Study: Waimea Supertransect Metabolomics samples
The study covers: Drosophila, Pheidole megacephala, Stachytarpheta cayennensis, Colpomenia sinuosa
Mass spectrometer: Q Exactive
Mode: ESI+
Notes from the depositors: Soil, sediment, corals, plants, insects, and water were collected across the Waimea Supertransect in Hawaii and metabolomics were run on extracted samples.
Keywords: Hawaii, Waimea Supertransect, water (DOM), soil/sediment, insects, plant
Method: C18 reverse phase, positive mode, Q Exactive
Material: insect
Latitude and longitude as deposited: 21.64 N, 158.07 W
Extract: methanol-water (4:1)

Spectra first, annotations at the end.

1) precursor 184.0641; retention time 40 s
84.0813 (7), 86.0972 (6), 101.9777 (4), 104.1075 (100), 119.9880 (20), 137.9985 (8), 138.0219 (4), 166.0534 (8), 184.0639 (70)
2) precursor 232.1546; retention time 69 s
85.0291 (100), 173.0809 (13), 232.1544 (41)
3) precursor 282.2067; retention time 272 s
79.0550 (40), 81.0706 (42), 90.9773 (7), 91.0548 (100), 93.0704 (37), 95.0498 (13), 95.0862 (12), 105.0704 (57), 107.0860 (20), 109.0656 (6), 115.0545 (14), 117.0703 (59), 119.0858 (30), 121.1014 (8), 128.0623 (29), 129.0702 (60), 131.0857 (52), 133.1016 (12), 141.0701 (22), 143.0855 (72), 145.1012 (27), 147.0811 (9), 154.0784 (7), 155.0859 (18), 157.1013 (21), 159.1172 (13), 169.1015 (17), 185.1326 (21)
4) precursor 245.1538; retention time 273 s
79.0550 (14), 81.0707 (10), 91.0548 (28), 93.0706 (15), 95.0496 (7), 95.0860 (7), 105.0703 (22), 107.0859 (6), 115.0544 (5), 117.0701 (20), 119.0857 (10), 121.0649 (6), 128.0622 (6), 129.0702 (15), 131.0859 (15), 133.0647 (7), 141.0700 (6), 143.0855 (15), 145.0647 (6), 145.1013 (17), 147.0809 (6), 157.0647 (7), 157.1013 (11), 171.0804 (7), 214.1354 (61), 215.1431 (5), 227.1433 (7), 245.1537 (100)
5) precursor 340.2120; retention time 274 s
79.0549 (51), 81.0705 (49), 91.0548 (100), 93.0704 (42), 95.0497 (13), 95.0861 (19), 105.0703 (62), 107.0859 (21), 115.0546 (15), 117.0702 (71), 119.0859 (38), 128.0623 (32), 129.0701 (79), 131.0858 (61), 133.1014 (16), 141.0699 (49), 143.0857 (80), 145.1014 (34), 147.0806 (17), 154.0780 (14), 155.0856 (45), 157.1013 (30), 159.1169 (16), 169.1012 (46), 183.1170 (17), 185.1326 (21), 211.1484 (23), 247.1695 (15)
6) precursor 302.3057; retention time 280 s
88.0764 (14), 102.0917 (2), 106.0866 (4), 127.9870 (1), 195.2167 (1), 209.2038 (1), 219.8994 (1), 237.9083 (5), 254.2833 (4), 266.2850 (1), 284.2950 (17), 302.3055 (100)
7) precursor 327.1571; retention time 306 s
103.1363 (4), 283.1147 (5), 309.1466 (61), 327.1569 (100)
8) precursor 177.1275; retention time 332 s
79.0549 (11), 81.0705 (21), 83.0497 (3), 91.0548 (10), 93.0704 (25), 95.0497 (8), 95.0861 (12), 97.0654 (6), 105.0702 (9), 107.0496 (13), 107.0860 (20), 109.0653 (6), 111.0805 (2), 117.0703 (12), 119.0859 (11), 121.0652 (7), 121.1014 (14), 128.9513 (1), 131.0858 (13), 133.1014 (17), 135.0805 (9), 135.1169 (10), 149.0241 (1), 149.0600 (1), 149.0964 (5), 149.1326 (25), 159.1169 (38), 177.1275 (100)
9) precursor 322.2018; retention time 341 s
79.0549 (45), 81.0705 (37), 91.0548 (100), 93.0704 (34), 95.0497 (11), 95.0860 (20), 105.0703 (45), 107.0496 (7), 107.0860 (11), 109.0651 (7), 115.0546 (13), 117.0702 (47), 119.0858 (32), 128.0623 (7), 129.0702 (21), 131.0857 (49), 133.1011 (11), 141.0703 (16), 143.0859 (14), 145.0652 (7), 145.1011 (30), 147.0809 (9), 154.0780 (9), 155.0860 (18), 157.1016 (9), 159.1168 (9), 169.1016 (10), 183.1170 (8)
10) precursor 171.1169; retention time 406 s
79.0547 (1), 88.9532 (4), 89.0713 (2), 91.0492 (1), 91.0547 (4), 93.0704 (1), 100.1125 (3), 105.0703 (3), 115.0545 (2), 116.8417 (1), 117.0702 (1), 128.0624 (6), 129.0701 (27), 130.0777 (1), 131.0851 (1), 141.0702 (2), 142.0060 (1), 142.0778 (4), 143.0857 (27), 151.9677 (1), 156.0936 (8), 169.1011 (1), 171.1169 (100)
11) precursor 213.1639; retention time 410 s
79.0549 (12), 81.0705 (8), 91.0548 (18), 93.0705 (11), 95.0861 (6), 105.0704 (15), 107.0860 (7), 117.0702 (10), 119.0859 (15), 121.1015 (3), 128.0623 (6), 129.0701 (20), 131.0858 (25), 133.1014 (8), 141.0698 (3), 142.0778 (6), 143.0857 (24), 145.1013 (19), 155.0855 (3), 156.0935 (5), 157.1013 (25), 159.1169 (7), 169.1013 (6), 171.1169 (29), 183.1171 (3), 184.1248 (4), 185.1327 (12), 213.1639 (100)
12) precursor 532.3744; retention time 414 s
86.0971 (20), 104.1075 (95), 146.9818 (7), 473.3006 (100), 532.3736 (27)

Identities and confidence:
1 (184.0641): C5H14NO4S+; most likely C5H13NO4S as [M+H]+. No structure assigned.
Assigned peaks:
- 84.0813: C5H10N+ (H4O4S lost)
- 86.0972: C5H12N+ (H2O4S lost)
- 104.1075: C5H14NO+ (SO3 lost)
- 138.0219: C3H8NO3S+ (C2H6O lost)
- 166.0534: C5H12NO3S+ (H2O lost)
- 184.0639: C5H14NO4S+ precursor
Ranked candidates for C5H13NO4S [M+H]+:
- 0.23 choline sulfate, C[N+](C)(C)CCOS(=O)(=O)[O-]
- 0.05 CCCNCCOS(=O)(=O)O (in silico)
- 0.03 2-(ethylamino)propyl hydrogen sulfate, CCNC(C)COS(=O)(=O)O
- 0.69 something else
2 (232.1546): Ion formula C11H22NO4+; adduct and structure open.
Assigned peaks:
- 85.0291: C4H5O2+ (C7H17NO2 lost)
- 173.0809: C8H13O4+ (C3H9N lost)
- 232.1544: C11H22NO4+ precursor
3 (282.2067): C16H28NO3+; most likely C16H24O3 as [M+NH4]+. No structure assigned.
Assigned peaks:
- 79.0550: C6H7+
- 81.0706: C6H9+
- 91.0548: C7H7+ (C9H21NO3 lost)
- 93.0704: C7H9+ (C9H19NO3 lost)
- 95.0498: C6H7O+ (C10H21NO2 lost)
- 95.0862: C7H11+ (C9H17NO3 lost)
- 105.0704: C8H9+ (C8H19NO3 lost)
- 107.0860: C8H11+ (C8H17NO3 lost)
- 109.0656: C7H9O+ (C9H19NO2 lost)
- 115.0545: C9H7+ (C7H21NO3 lost)
- 117.0703: C9H9+ (C7H19NO3 lost)
- 119.0858: C9H11+ (C7H17NO3 lost)
- 121.1014: C9H13+ (C7H15NO3 lost)
- 128.0623: C10H8+•
- 129.0702: C10H9+ (C6H19NO3 lost)
- 131.0857: C10H11+ (C6H17NO3 lost)
- 133.1016: C10H13+ (C6H15NO3 lost)
- 141.0701: C11H9+ (C5H19NO3 lost)
- 143.0855: C11H11+ (C5H17NO3 lost)
- 145.1012: C11H13+ (C5H15NO3 lost)
- 147.0811: C10H11O+ (C6H17NO2 lost)
- 155.0859: C12H11+ (C4H17NO3 lost)
- 169.1015: C13H13+ (C3H15NO3 lost)
- 185.1326: C14H17+ (C2H11NO3 lost)
4 (245.1538): Ion formula C16H21O2+; adduct and structure open.
Assigned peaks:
- 79.0550: C6H7+ (C10H14O2 lost)
- 81.0707: C6H9+ (C10H12O2 lost)
- 91.0548: C7H7+ (C9H14O2 lost)
- 93.0706: C7H9+ (C9H12O2 lost)
- 95.0496: C6H7O+ (C10H14O lost)
- 95.0860: C7H11+ (C9H10O2 lost)
- 105.0703: C8H9+ (C8H12O2 lost)
- 107.0859: C8H11+ (C8H10O2 lost)
- 115.0544: C9H7+ (C7H14O2 lost)
- 117.0701: C9H9+ (C7H12O2 lost)
- 119.0857: C9H11+ (C7H10O2 lost)
- 121.0649: C8H9O+ (C8H12O lost)
- 129.0702: C10H9+ (C6H12O2 lost)
- 131.0859: C10H11+ (C6H10O2 lost)
- 133.0647: C9H9O+ (C7H12O lost)
- 141.0700: C11H9+ (C5H12O2 lost)
- 143.0855: C11H11+ (C5H10O2 lost)
- 145.0647: C10H9O+ (C6H12O lost)
- 145.1013: C11H13+ (C5H8O2 lost)
- 147.0809: C10H11O+ (C6H10O lost)
- 157.0647: C11H9O+ (C5H12O lost)
- 157.1013: C12H13+ (C4H8O2 lost)
- 171.0804: C12H11O+ (C4H10O lost)
- 214.1354: C15H18O+•
- 215.1431: C15H19O+ (CH2O lost)
- 227.1433: C16H19O+ (H2O lost)
- 245.1537: C16H21O2+ precursor
5 (340.2120): C18H30NO5+; most likely C18H26O5 as [M+NH4]+. No structure assigned.
Assigned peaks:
- 79.0549: C6H7+
- 81.0705: C6H9+
- 91.0548: C7H7+
- 93.0704: C7H9+
- 95.0497: C6H7O+
- 95.0861: C7H11+
- 105.0703: C8H9+
- 107.0859: C8H11+
- 115.0546: C9H7+
- 117.0702: C9H9+
- 119.0859: C9H11+
- 128.0623: C10H8+•
- 129.0701: C10H9+
- 131.0858: C10H11+
- 133.1014: C10H13+
- 141.0699: C11H9+ (C7H21NO5 lost)
- 143.0857: C11H11+ (C7H19NO5 lost)
- 145.1014: C11H13+ (C7H17NO5 lost)
- 147.0806: C10H11O+ (C8H19NO4 lost)
- 154.0780: C12H10+•
- 155.0856: C12H11+ (C6H19NO5 lost)
- 157.1013: C12H13+ (C6H17NO5 lost)
- 159.1169: C12H15+ (C6H15NO5 lost)
- 169.1012: C13H13+ (C5H17NO5 lost)
- 183.1170: C14H15+ (C4H15NO5 lost)
- 185.1326: C14H17+ (C4H13NO5 lost)
- 211.1484: C16H19+ (C2H11NO5 lost)
- 247.1695: C16H23O2+ (C2H7NO3 lost)
6 (302.3057): Ion formula C18H40NO2+; adduct and structure open.
Assigned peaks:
- 266.2850: C18H36N+ (2 H2O lost)
- 284.2950: C18H38NO+ (H2O lost)
- 302.3055: C18H40NO2+ precursor
7 (327.1571): Ion formula C18H24NaO4+; adduct and structure open. This ion alone may not settle the call.
Assigned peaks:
- 309.1466: C18H22NaO3+ (H2O lost)
- 327.1569: C18H24NaO4+ precursor
8 (177.1275): Ion formula C12H17O+; adduct and structure open.
Assigned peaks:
- 79.0549: C6H7+ (C6H10O lost)
- 81.0705: C6H9+ (C6H8O lost)
- 83.0497: C5H7O+ (C7H10 lost)
- 91.0548: C7H7+ (C5H10O lost)
- 93.0704: C7H9+ (C5H8O lost)
- 95.0497: C6H7O+ (C6H10 lost)
- 95.0861: C7H11+ (C5H6O lost)
- 97.0654: C6H9O+ (C6H8 lost)
- 105.0702: C8H9+ (C4H8O lost)
- 107.0496: C7H7O+ (C5H10 lost)
- 107.0860: C8H11+ (C4H6O lost)
- 109.0653: C7H9O+ (C5H8 lost)
- 111.0805: C7H11O+ (C5H6 lost)
- 117.0703: C9H9+ (C3H8O lost)
- 119.0859: C9H11+ (C3H6O lost)
- 121.0652: C8H9O+ (C4H8 lost)
- 121.1014: C9H13+ (C3H4O lost)
- 131.0858: C10H11+ (C2H6O lost)
- 133.1014: C10H13+ (C2H4O lost)
- 135.0805: C9H11O+ (C3H6 lost)
- 135.1169: C10H15+ (C2H2O lost)
- 149.0964: C10H13O+ (C2H4 lost)
- 149.1326: C11H17+ (CO lost)
- 159.1169: C12H15+ (H2O lost)
- 177.1275: C12H17O+ precursor
9 (322.2018): Ion formula C18H28NO4+; adduct and structure open.
Assigned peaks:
- 79.0549: C6H7+
- 81.0705: C6H9+
- 91.0548: C7H7+
- 93.0704: C7H9+
- 95.0497: C6H7O+
- 95.0860: C7H11+
- 105.0703: C8H9+
- 107.0496: C7H7O+
- 107.0860: C8H11+
- 109.0651: C7H9O+
- 115.0546: C9H7+
- 117.0702: C9H9+
- 119.0858: C9H11+
- 129.0702: C10H9+ (C8H19NO4 lost)
- 131.0857: C10H11+ (C8H17NO4 lost)
- 133.1011: C10H13+ (C8H15NO4 lost)
- 141.0703: C11H9+ (C7H19NO4 lost)
- 143.0859: C11H11+ (C7H17NO4 lost)
- 145.0652: C10H9O+ (C8H19NO3 lost)
- 145.1011: C11H13+ (C7H15NO4 lost)
- 147.0809: C10H11O+ (C8H17NO3 lost)
- 155.0860: C12H11+ (C6H17NO4 lost)
- 157.1016: C12H13+ (C6H15NO4 lost)
- 159.1168: C12H15+ (C6H13NO4 lost)
- 169.1016: C13H13+ (C5H15NO4 lost)
10 (171.1169): Ion formula C13H15+; adduct and structure open.
Assigned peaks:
- 79.0547: C6H7+ (C7H8 lost)
- 91.0547: C7H7+ (C6H8 lost)
- 105.0703: C8H9+ (C5H6 lost)
- 115.0545: C9H7+ (C4H8 lost)
- 117.0702: C9H9+ (C4H6 lost)
- 128.0624: C10H8+•
- 129.0701: C10H9+ (C3H6 lost)
- 131.0851: C10H11+ (C3H4 lost)
- 141.0702: C11H9+ (C2H6 lost)
- 142.0778: C11H10+•
- 143.0857: C11H11+ (C2H4 lost)
- 156.0936: C12H12+•
- 171.1169: C13H15+ precursor
11 (213.1639): Ion formula C16H21+; adduct and structure open.
Assigned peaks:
- 79.0549: C6H7+ (C10H14 lost)
- 81.0705: C6H9+ (C10H12 lost)
- 91.0548: C7H7+ (C9H14 lost)
- 93.0705: C7H9+ (C9H12 lost)
- 95.0861: C7H11+ (C9H10 lost)
- 105.0704: C8H9+ (C8H12 lost)
- 107.0860: C8H11+ (C8H10 lost)
- 117.0702: C9H9+ (C7H12 lost)
- 119.0859: C9H11+ (C7H10 lost)
- 121.1015: C9H13+ (C7H8 lost)
- 128.0623: C10H8+•
- 129.0701: C10H9+ (C6H12 lost)
- 131.0858: C10H11+ (C6H10 lost)
- 133.1014: C10H13+ (C6H8 lost)
- 141.0698: C11H9+ (C5H12 lost)
- 142.0778: C11H10+•
- 143.0857: C11H11+ (C5H10 lost)
- 145.1013: C11H13+ (C5H8 lost)
- 155.0855: C12H11+ (C4H10 lost)
- 156.0935: C12H12+•
- 157.1013: C12H13+ (C4H8 lost)
- 159.1169: C12H15+ (C4H6 lost)
- 169.1013: C13H13+ (C3H8 lost)
- 171.1169: C13H15+ (C3H6 lost)
- 183.1171: C14H15+ (C2H6 lost)
- 184.1248: C14H16+•
- 185.1327: C14H17+ (C2H4 lost)
- 213.1639: C16H21+ precursor
12 (532.3744): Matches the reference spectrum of LPC O-18:0: C26H56NO6P, ion [M+Na]+.
Assigned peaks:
- 86.0971: C5H12N+
- 104.1075: C5H14NO+
- 146.9818: C2H5NaO4P+
- 473.3006: C23H47NaO6P+ (C3H9N lost)
- 532.3736: C26H56NNaO6P+ precursor
